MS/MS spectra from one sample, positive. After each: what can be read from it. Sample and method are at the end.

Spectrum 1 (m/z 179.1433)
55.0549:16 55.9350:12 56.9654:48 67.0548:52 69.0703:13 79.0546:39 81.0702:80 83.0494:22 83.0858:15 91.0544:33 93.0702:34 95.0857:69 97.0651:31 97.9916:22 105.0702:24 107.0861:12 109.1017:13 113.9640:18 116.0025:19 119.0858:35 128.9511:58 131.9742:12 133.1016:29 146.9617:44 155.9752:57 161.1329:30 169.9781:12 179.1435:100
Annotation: Ion formula C12H19O+; adduct and structure open. Observed at 6.5 min.
Peaks:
  179.1435: C12H19O+ precursor
  161.1329: C12H17+ loss of H2O
  133.1016: C10H13+ loss of C2H6O
  119.0858: C9H11+ loss of C3H8O
  109.1017: C8H13+ loss of C4H6O
  107.0861: C8H11+ loss of C4H8O
  105.0702: C8H9+ loss of C4H10O
  97.0651: C6H9O+ loss of C6H10
  95.0857: C7H11+ loss of C5H8O
  93.0702: C7H9+ loss of C5H10O
  91.0544: C7H7+ loss of C5H12O
  83.0858: C6H11+ loss of C6H8O
  83.0494: C5H7O+ loss of C7H12
  81.0702: C6H9+ loss of C6H10O
  79.0546: C6H7+
  69.0703: C5H9+
  67.0548: C5H7+
  55.0549: C4H7+

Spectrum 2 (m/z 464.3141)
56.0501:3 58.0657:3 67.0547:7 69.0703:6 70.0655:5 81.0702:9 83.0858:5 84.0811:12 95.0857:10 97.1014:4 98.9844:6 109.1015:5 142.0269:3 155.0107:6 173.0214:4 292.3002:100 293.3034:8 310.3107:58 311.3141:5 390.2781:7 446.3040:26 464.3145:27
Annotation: Likely formula C23H46NO6P ([M+H]+, ion C23H47NO6P+). Observed at 6.5 min.
Peaks:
  464.3145: C23H47NO6P+ precursor
  446.3040: C23H45NO5P+ loss of H2O
  390.2781: C20H41NO4P+ loss of C3H6O2
  310.3107: C20H40NO+
  292.3002: C20H38N+
  173.0214: C3H10O6P+
  155.0107: C3H8O5P+
  109.1015: C8H13+
  98.9844: H4O4P+
  97.1014: C7H13+
  95.0857: C7H11+
  84.0811: C5H10N+
  83.0858: C6H11+
  81.0702: C6H9+
  70.0655: C4H8N+
  69.0703: C5H9+
  67.0547: C5H7+
Candidates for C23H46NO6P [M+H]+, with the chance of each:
  CCCCCC=CCC=CCCCCCCCCNCCOP(=O)(O)OCC(O)CO (in silico) (0.13)
  something else (0.87)

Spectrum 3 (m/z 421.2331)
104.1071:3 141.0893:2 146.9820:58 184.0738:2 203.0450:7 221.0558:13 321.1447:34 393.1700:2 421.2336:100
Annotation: Likely formula C18H39O7P ([M+Na]+, ion C18H39NaO7P+). Class: Organic phosphoric acids and derivatives. Observed at 6.6 min.
Peaks:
  421.2336: C18H39NaO7P+ precursor
  321.1447: C12H27NaO6P+
  221.0558: C6H15NaO5P+
  203.0450: C6H13NaO4P+
  146.9820: C2H5NaO4P+
Candidates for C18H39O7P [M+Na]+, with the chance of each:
  Tri(butoxyethyl)phosphate, CCCCOCCOP(=O)(OCCOCCCC)OCCOCCCC (0.17)
  something else (0.83)

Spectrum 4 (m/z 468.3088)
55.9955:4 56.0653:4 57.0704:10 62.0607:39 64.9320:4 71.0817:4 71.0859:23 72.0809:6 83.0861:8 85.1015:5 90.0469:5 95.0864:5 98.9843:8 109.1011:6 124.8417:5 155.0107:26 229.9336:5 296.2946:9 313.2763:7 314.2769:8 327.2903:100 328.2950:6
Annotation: lysophosphatidylethanolamine; LPE 17:0; C22H46NO7P; [M+H]+. Observed at 6.5 min.
Peaks:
  327.2903: C20H39O3+
  296.2946: C19H38NO+
  155.0107: C3H8O5P+
  109.1011: C8H13+
  98.9843: H4O4P+
  95.0864: C7H11+
  85.1015: C6H13+
  83.0861: C6H11+
  72.0809: C4H10N+
  71.0859: C5H11+
  62.0607: C2H8NO+
  57.0704: C4H9+

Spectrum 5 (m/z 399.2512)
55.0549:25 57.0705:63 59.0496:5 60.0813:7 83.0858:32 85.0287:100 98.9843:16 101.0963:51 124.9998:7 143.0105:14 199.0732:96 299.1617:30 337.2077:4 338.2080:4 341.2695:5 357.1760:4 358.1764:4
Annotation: [M+H]+ of C18H39O7P: Tri(butoxyethyl)phosphate, CCCCOCCOP(=O)(OCCOCCCC)OCCOCCCC. Observed at 6.6 min.
Peaks:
  299.1617: C12H28O6P+ (piece *OP(=O)(OCCOCCCC)OCCOCCCC)
  199.0732: C6H16O5P+
  143.0105: C2H8O5P+
  124.9998: C2H6O4P+
  101.0963: C6H13O+ (piece *CCOCCCC)
  98.9843: H4O4P+
  85.0287: C4H5O2+
  83.0858: C6H11+
  59.0496: C3H7O+
  57.0705: C4H9+ (piece *CCCC)
  55.0549: C4H7+
Candidates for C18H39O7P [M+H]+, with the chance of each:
  Tri(butoxyethyl)phosphate, CCCCOCCOP(=O)(OCCOCCCC)OCCOCCCC (0.94)
  something else (0.06)

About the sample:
Source: Mus musculus
Instrument: Q Exactive
Method: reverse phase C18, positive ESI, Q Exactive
Material: stomach
Extract: methanol-water (1:1)
Title: ABX 3D Mouse Plates 1-16
